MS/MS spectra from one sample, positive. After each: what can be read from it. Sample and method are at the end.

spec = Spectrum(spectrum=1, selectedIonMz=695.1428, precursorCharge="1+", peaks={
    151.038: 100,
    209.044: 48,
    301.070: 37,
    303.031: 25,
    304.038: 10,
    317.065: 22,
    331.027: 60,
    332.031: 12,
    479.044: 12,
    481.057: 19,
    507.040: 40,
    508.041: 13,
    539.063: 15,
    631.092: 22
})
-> Likely formula C34H30O14S ([M+H]+, ion C34H31O14S+). Class: Benzene and substituted derivatives. RT = 280 s.
Candidates for C34H30O14S [M+H]+, with the chance of each: Polluxochrin, COC(=O)c1c(Sc2c(O)cc(OC)c(C(=O)c3c(O)cc(C)cc3O)c2C(=O)OC)c(O)cc(OC)c1C(=O)c1c(O)cc(C)cc1O (30%); COC(=O)c1c(Sc2c(O)cc(OC)c(C(=O)c3c(O)cc(C)cc3O)c2C(=O)OC)c(OC)cc(O)c1C(=O)c1c(O)cc(C)cc1O (in silico) (3%); not listed (67%)
Assigned peaks: 631.092: C32H23O12S+ (loss of C2H8O2); 539.063: C26H19O11S+; 507.040: C25H15O10S+; 317.065: C16H13O7+; 303.031: C15H11O5S+; 301.070: C16H13O6+; 209.044: C10H9O5+; 151.038: C8H7O3+

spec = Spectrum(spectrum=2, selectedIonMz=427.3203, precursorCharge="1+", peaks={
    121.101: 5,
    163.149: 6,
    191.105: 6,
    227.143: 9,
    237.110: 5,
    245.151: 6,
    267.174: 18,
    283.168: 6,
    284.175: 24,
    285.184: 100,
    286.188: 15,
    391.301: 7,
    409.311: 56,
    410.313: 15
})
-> Composition C28H43O3+; not identified further. Class: Steroids and steroid derivatives. RT = 354 s.
Assigned peaks: 409.311: C28H41O2+ (loss of H2O); 391.301: C28H39O+ (loss of 2 H2O); 285.184: C19H25O2+; 283.168: C19H23O2+; 267.174: C19H23O+; 227.143: C16H19O+; 191.105: C12H15O2+; 163.149: C12H19+; 121.101: C9H13+

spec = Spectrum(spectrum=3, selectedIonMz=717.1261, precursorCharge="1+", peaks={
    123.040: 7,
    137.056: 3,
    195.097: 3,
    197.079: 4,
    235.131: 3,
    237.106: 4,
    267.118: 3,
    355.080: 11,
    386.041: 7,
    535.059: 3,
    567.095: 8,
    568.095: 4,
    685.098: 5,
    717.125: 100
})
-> Likely formula C34H30O14S ([M+Na]+, ion C34H30NaO14S+). Class: Benzene and substituted derivatives. This ion alone may not settle the call. RT = 281 s.
Assigned peaks: 717.125: C34H30NaO14S+ (precursor); 685.098: C33H26NaO13S+ (loss of CH4O); 137.056: C6H10NaO2+

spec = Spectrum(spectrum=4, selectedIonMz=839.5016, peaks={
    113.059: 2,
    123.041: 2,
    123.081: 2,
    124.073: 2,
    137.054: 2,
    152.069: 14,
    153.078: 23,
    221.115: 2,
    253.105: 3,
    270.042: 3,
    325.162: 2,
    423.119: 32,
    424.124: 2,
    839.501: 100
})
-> Unassigned. RT = 283 s

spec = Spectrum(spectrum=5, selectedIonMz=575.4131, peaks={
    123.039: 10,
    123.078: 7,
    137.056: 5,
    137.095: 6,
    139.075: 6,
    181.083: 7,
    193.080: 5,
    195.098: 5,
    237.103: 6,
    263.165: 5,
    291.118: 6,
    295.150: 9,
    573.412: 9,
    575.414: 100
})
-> Unknown. RT = 347 s

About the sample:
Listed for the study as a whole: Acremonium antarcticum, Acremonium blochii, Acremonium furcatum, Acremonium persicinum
MS platform: impact HD
Preparation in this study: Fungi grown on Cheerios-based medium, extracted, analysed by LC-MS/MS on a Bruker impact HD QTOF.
Medium: Cheerios-based medium
Method: LC-MS/MS, Bruker impact HD
Study: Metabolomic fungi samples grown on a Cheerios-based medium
